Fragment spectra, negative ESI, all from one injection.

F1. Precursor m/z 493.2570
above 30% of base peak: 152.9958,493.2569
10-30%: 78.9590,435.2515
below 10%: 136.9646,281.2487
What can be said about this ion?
C23H42O9P-; most likely C23H43O9P as [M-H]-. No structure assigned.
Peak assignments: 78.9590: O3P-; 136.9646: C2H2O5P-; 152.9958: C3H6O5P-; 281.2487: C18H33O2-; 435.2515: C21H40O7P- (C2H2O2 lost); 493.2569: C23H42O9P- precursor
Structure candidates for C23H43O9P [M-H]-, most likely first: CCCCCCCCC=CCCCCCCCC(=O)OCC(O)COP(=O)(O)OCC(=O)O (in silico) (17%); other (83%)

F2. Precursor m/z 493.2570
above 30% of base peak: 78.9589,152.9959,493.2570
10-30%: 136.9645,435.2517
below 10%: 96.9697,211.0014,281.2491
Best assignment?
C23H42O9P-; most likely C23H43O9P as [M-H]-. No structure assigned.
Peak assignments: 78.9589: O3P-; 96.9697: H2O4P-; 136.9645: C2H2O5P-; 152.9959: C3H6O5P-; 211.0014: C5H8O7P-; 281.2491: C18H33O2-; 435.2517: C21H40O7P- (C2H2O2 lost); 493.2570: C23H42O9P- precursor
Structure candidates for C23H43O9P [M-H]-, most likely first: CCCCCCCCC=CCCCCCCCC(=O)OCC(O)COP(=O)(O)OCC(=O)O (in silico) (17%); other (83%)

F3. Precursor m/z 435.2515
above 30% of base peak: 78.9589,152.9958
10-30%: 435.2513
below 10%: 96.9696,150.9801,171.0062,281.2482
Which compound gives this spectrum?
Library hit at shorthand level: LPA 18:1 | C21H41O7P | [M-H]-. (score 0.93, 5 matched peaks) May be an in-source fragment of F1.
Peak assignments: 78.9589: O3P-; 96.9696: H2O4P-; 152.9958: C3H6O5P-; 171.0062: C3H8O6P-; 281.2482: C18H33O2-; 435.2513: C21H40O7P- precursor

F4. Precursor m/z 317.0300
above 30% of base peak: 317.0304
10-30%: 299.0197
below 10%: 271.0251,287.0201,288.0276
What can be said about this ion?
Composition C15H9O8-; not identified further.

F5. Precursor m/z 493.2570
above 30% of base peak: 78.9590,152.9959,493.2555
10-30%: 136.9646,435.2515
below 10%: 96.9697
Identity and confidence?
C23H42O9P-; most likely C23H43O9P as [M-H]-. No structure assigned.
Peak assignments: 78.9590: O3P-; 96.9697: H2O4P-; 136.9646: C2H2O5P-; 152.9959: C3H6O5P-; 435.2515: C21H40O7P- (C2H2O2 lost); 493.2555: C23H42O9P- precursor
Structure candidates for C23H43O9P [M-H]-, most likely first: CCCCCCCCC=CCCCCCCCC(=O)OCC(O)COP(=O)(O)OCC(=O)O (in silico) (17%); other (83%)

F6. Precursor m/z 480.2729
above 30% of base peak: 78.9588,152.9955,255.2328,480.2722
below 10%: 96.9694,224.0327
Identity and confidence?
C22H43NO8P-; most likely C22H44NO8P as [M-H]-. No structure assigned.
Peak assignments: 78.9588: O3P-; 152.9955: C3H6O5P-; 224.0327: C6H11NO6P-; 255.2328: C16H31O2-; 480.2722: C22H43NO8P- precursor
Structure candidates for C22H44NO8P [M-H]-, most likely first: CCCCCCCCCCCCCCCC(=O)OCC(O)COP(=O)(O)OCCNC=O (in silico) (10%); CCCCCCCCCCCCCCCC(=O)OCC(COP(=O)(O)OCCN)OC=O (in silico) (7%); other (83%)

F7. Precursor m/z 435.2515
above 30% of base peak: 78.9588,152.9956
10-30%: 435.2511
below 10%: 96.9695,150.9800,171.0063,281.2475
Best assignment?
Lipid LPA 18:1 (C21H41O7P, [M-H]-), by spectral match. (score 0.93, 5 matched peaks) Co-elutes with F1, which gives this ion as a fragment: possibly formed in the source.
Peak assignments: 78.9588: O3P-; 96.9695: H2O4P-; 152.9956: C3H6O5P-; 171.0063: C3H8O6P-; 435.2511: C21H40O7P- precursor

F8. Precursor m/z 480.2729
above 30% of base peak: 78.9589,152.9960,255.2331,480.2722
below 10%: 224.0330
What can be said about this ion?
C22H43NO8P-; most likely C22H44NO8P as [M-H]-. No structure assigned.
Peak assignments: 78.9589: O3P-; 152.9960: C3H6O5P-; 224.0330: C6H11NO6P-; 255.2331: C16H31O2-; 480.2722: C22H43NO8P- precursor
Structure candidates for C22H44NO8P [M-H]-, most likely first: CCCCCCCCCCCCCCCC(=O)OCC(O)COP(=O)(O)OCCNC=O (in silico) (10%); CCCCCCCCCCCCCCCC(=O)OCC(COP(=O)(O)OCCN)OC=O (in silico) (7%); other (83%)

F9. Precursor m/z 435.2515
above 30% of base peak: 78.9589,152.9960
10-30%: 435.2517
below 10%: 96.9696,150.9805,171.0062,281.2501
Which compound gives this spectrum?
LPA 18:1, C21H41O7P, [M-H]- (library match). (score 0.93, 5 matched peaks) May be an in-source fragment of F5.
Peak assignments: 78.9589: O3P-; 96.9696: H2O4P-; 152.9960: C3H6O5P-; 171.0062: C3H8O6P-; 435.2517: C21H40O7P- precursor

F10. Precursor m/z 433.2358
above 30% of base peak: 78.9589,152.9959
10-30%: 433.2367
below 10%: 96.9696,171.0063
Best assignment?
C21H38O7P-; most likely C21H39O7P as [M-H]-. No structure assigned. Class: Glycerophospholipids.
Peak assignments: 78.9589: O3P-; 96.9696: H2O4P-; 152.9959: C3H6O5P-; 433.2367: C21H38O7P- precursor

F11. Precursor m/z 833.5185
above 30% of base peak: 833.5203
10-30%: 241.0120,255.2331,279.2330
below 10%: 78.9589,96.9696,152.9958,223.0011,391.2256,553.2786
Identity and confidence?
Lipid: PI 16:0_18:2 (C43H79O13P, [M-H]-).
Peak assignments: 78.9589: O3P-; 96.9696: H2O4P-; 152.9958: C3H6O5P-; 223.0011: C6H8O7P-; 241.0120: C6H10O8P-; 255.2331: C16H31O2-; 279.2330: C18H31O2-; 391.2256: C19H36O6P-; 553.2786: C25H46O11P-; 833.5203: C43H78O13P- precursor

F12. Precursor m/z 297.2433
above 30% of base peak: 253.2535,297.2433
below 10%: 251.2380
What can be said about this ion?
Composition C18H33O3-; not identified further.
Peak assignments: 251.2380: C17H31O- (CH2O2 lost); 253.2535: C17H33O- (CO2 lost); 297.2433: C18H33O3- precursor

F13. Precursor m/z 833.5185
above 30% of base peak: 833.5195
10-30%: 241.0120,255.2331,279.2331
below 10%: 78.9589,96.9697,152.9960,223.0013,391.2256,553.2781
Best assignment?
Level 3: PI 16:0_18:2 | C43H79O13P | [M-H]-.
Peak assignments: 78.9589: O3P-; 96.9697: H2O4P-; 152.9960: C3H6O5P-; 223.0013: C6H8O7P-; 241.0120: C6H10O8P-; 255.2331: C16H31O2-; 279.2331: C18H31O2-; 391.2256: C19H36O6P-; 553.2781: C25H46O11P-; 833.5195: C43H78O13P- precursor

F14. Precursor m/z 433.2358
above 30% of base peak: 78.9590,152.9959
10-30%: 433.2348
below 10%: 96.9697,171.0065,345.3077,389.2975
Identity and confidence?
C21H38O7P-; most likely C21H39O7P as [M-H]-. No structure assigned.
Peak assignments: 78.9590: O3P-; 96.9697: H2O4P-; 152.9959: C3H6O5P-; 433.2348: C21H38O7P- precursor

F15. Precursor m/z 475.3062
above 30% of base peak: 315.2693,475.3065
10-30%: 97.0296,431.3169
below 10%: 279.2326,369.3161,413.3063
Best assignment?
Composition C28H43O6-; not identified further.
Peak assignments: 97.0296: C5H5O2-; 279.2326: C18H31O2-; 315.2693: C22H35O-; 369.3161: C26H41O-; 413.3063: C27H41O3- (CH2O3 lost); 431.3169: C27H43O4- (CO2 lost); 475.3065: C28H43O6- precursor

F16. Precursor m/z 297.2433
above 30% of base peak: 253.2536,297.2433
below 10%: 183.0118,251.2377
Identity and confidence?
Composition C18H33O3-; not identified further.
Peak assignments: 251.2377: C17H31O- (CH2O2 lost); 253.2536: C17H33O- (CO2 lost); 297.2433: C18H33O3- precursor

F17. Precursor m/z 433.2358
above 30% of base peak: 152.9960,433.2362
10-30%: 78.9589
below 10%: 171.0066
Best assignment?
C21H38O7P-; most likely C21H39O7P as [M-H]-. No structure assigned.
Peak assignments: 78.9589: O3P-; 152.9960: C3H6O5P-; 433.2362: C21H38O7P- precursor

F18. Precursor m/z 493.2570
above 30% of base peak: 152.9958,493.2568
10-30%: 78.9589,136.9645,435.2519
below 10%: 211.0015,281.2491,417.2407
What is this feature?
C23H42O9P-; most likely C23H43O9P as [M-H]-. No structure assigned. Class: Glycerophospholipids.
Peak assignments: 78.9589: O3P-; 136.9645: C2H2O5P-; 152.9958: C3H6O5P-; 211.0015: C5H8O7P-; 281.2491: C18H33O2-; 417.2407: C21H38O6P- (C2H4O3 lost); 435.2519: C21H40O7P- (C2H2O2 lost); 493.2568: C23H42O9P- precursor
Structure candidates for C23H43O9P [M-H]-, most likely first: CCCCCCCCC=CCCCCCCCC(=O)OCC(O)COP(=O)(O)OCC(=O)O (in silico) (17%); other (83%)

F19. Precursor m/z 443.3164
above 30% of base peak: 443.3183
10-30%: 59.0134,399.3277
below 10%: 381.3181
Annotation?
C28H43O4-; most likely C28H44O4 as [M-H]-. No structure assigned.
Peak assignments: 59.0134: C2H3O2-; 399.3277: C27H43O2- (CO2 lost); 443.3183: C28H43O4- precursor
Structure candidates for C28H44O4 [M-H]-, most likely first: CC(C)CCCC(C)C1CCC2C3C(=O)C=C4CC(O)CC(C(=O)O)C4(C)C3CCC12C (5%); CC(C)CCCC(C)C1CCC2C3C(O)CC4=CC(=O)CC(C(=O)O)C4(C)C3CCC12C (3%); other (92%)

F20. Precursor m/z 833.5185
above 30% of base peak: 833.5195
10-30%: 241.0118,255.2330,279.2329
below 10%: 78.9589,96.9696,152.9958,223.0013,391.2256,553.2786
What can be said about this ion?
Head-group and chain ions give phosphatidylinositol: PI 16:0_18:2, C43H79O13P, [M-H]-.
Peak assignments: 78.9589: O3P-; 96.9696: H2O4P-; 152.9958: C3H6O5P-; 223.0013: C6H8O7P-; 241.0118: C6H10O8P-; 255.2330: C16H31O2-; 279.2329: C18H31O2-; 391.2256: C19H36O6P-; 553.2786: C25H46O11P-; 833.5195: C43H78O13P- precursor

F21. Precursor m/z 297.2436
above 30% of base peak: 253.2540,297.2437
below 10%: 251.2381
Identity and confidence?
Composition C18H33O3-; not identified further.
Peak assignments: 251.2381: C17H31O- (CH2O2 lost); 253.2540: C17H33O- (CO2 lost); 297.2437: C18H33O3- precursor

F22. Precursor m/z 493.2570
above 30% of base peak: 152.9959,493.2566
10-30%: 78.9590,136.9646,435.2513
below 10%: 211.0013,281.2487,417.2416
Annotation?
C23H42O9P-; most likely C23H43O9P as [M-H]-. No structure assigned.
Peak assignments: 78.9590: O3P-; 136.9646: C2H2O5P-; 152.9959: C3H6O5P-; 211.0013: C5H8O7P-; 281.2487: C18H33O2-; 417.2416: C21H38O6P- (C2H4O3 lost); 435.2513: C21H40O7P- (C2H2O2 lost); 493.2566: C23H42O9P- precursor
Structure candidates for C23H43O9P [M-H]-, most likely first: CCCCCCCCC=CCCCCCCCC(=O)OCC(O)COP(=O)(O)OCC(=O)O (in silico) (17%); other (83%)

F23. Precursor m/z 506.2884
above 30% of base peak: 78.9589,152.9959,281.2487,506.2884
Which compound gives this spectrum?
C24H45NO8P-; most likely C24H46NO8P as [M-H]-. No structure assigned.
Peak assignments: 78.9589: O3P-; 152.9959: C3H6O5P-; 281.2487: C18H33O2-; 506.2884: C24H45NO8P- precursor
Structure candidates for C24H46NO8P [M-H]-, most likely first: CCCCCCCCC=CCCCCCCCC(=O)OCC(O)COP(=O)(O)OCCNC=O (in silico) (13%); CCCCCCCCC=CCCCCCCCC(=O)OCC(C)OP(=O)(O)OCC(N)C(=O)O (6%); other (81%)

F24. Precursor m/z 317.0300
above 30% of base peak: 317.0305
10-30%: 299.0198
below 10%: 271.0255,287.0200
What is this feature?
Composition C15H9O8-; not identified further.

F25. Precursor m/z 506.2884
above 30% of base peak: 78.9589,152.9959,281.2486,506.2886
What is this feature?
C24H45NO8P-; most likely C24H46NO8P as [M-H]-. No structure assigned.
Peak assignments: 78.9589: O3P-; 152.9959: C3H6O5P-; 281.2486: C18H33O2-; 506.2886: C24H45NO8P- precursor
Structure candidates for C24H46NO8P [M-H]-, most likely first: CCCCCCCCC=CCCCCCCCC(=O)OCC(O)COP(=O)(O)OCCNC=O (in silico) (13%); CCCCCCCCC=CCCCCCCCC(=O)OCC(C)OP(=O)(O)OCC(N)C(=O)O (6%); other (81%)

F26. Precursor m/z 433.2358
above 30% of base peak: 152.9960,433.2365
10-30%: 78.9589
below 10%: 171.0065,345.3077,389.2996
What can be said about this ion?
C21H38O7P-; most likely C21H39O7P as [M-H]-. No structure assigned.
Peak assignments: 78.9589: O3P-; 152.9960: C3H6O5P-; 433.2365: C21H38O7P- precursor

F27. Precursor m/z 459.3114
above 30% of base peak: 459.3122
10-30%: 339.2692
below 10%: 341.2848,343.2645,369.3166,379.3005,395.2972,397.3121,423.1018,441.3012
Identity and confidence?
Composition C28H43O5-; not identified further.
Peak assignments: 339.2692: C24H35O-; 341.2848: C24H37O-; 343.2645: C23H35O2-; 369.3166: C26H41O- (C2H2O4 lost); 379.3005: C27H39O- (CH4O4 lost); 397.3121: C27H41O2- (CH2O3 lost); 441.3012: C28H41O4- (H2O lost); 459.3122: C28H43O5- precursor

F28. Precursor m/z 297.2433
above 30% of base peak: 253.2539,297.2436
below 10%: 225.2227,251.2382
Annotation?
Composition C18H33O3-; not identified further.
Peak assignments: 251.2382: C17H31O- (CH2O2 lost); 253.2539: C17H33O- (CO2 lost); 297.2436: C18H33O3- precursor

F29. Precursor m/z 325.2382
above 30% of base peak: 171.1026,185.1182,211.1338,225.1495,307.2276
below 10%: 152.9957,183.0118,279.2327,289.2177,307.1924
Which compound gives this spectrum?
Composition C19H33O4-; not identified further.
Peak assignments: 171.1026: C9H15O3-; 185.1182: C10H17O3-; 211.1338: C12H19O3-; 225.1495: C13H21O3-; 279.2327: C18H31O2- (CH2O2 lost); 289.2177: C19H29O2- (2 H2O lost); 307.2276: C19H31O3- (H2O lost)

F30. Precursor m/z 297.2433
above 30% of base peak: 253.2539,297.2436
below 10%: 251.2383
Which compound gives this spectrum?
Composition C18H33O3-; not identified further.
Peak assignments: 251.2383: C17H31O- (CH2O2 lost); 253.2539: C17H33O- (CO2 lost); 297.2436: C18H33O3- precursor

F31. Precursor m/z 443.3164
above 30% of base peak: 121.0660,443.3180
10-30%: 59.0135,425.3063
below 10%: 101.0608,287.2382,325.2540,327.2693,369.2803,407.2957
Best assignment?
Composition C28H43O4-; not identified further.
Peak assignments: 59.0135: C2H3O2-; 101.0608: C5H9O2-; 121.0660: C8H9O-; 287.2382: C20H31O-; 325.2540: C23H33O-; 327.2693: C23H35O-; 369.2803: C25H37O2- (C3H6O2 lost); 407.2957: C28H39O2- (2 H2O lost); 425.3063: C28H41O3- (H2O lost); 443.3180: C28H43O4- precursor

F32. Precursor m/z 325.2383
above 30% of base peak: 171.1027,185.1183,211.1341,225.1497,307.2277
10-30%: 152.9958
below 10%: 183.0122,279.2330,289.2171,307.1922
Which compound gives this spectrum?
Composition C19H33O4-; not identified further.
Peak assignments: 171.1027: C9H15O3-; 185.1183: C10H17O3-; 211.1341: C12H19O3-; 225.1497: C13H21O3-; 279.2330: C18H31O2- (CH2O2 lost); 289.2171: C19H29O2- (2 H2O lost); 307.2277: C19H31O3- (H2O lost)

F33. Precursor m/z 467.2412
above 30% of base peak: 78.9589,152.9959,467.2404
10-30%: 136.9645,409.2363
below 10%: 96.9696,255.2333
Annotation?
C21H40O9P-; most likely C21H41O9P as [M-H]-. No structure assigned. Class: Glycerophospholipids.
Peak assignments: 78.9589: O3P-; 96.9696: H2O4P-; 136.9645: C2H2O5P-; 152.9959: C3H6O5P-; 255.2333: C16H31O2-; 409.2363: C19H38O7P- (C2H2O2 lost); 467.2404: C21H40O9P- precursor
Structure candidates for C21H41O9P [M-H]-, most likely first: CCCCCCCCCCCCCCCC(=O)OCC(O)COP(=O)(O)OCC(=O)O (in silico) (14%); other (86%)

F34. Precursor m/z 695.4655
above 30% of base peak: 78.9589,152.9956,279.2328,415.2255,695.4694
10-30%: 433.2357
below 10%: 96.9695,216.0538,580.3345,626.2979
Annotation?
PA 18:2_18:2, C39H69O8P, [M-H]-; phosphatidic acid by its class-specific fragments. Chain lengths come from the fragments; sn-positions and double-bond positions are open.
Peak assignments: 78.9589: O3P-; 152.9956: C3H6O5P-; 279.2328: C18H31O2-; 415.2255: C21H36O6P-; 433.2357: C21H38O7P-; 695.4694: C39H68O8P- precursor

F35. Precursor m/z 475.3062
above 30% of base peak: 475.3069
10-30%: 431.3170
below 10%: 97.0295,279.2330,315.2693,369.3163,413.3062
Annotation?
Composition C28H43O6-; not identified further.
Peak assignments: 97.0295: C5H5O2-; 279.2330: C18H31O2-; 315.2693: C22H35O-; 369.3163: C26H41O-; 413.3062: C27H41O3- (CH2O3 lost); 431.3170: C27H43O4- (CO2 lost); 475.3069: C28H43O6- precursor

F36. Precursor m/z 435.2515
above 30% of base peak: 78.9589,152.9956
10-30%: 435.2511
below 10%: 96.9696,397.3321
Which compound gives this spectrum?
C21H40O7P-; most likely C21H41O7P as [M-H]-. No structure assigned.
Peak assignments: 78.9589: O3P-; 96.9696: H2O4P-; 152.9956: C3H6O5P-; 435.2511: C21H40O7P- precursor

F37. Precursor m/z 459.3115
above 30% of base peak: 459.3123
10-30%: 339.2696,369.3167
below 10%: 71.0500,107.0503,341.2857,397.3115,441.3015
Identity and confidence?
Composition C28H43O5-; not identified further.
Peak assignments: 71.0500: C4H7O-; 107.0503: C7H7O-; 339.2696: C24H35O-; 341.2857: C24H37O-; 369.3167: C26H41O- (C2H2O4 lost); 397.3115: C27H41O2- (CH2O3 lost); 441.3015: C28H41O4- (H2O lost); 459.3123: C28H43O5- precursor

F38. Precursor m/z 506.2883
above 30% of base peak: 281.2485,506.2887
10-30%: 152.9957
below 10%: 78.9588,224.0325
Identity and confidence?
C24H45NO8P-; most likely C24H46NO8P as [M-H]-. No structure assigned.
Peak assignments: 78.9588: O3P-; 152.9957: C3H6O5P-; 224.0325: C6H11NO6P-; 281.2485: C18H33O2-; 506.2887: C24H45NO8P- precursor
Structure candidates for C24H46NO8P [M-H]-, most likely first: CCCCCCCCC=CCCCCCCCC(=O)OCC(O)COP(=O)(O)OCCNC=O (in silico) (13%); CCCCCCCCC=CCCCCCCCC(=O)OCC(C)OP(=O)(O)OCC(N)C(=O)O (6%); other (81%)
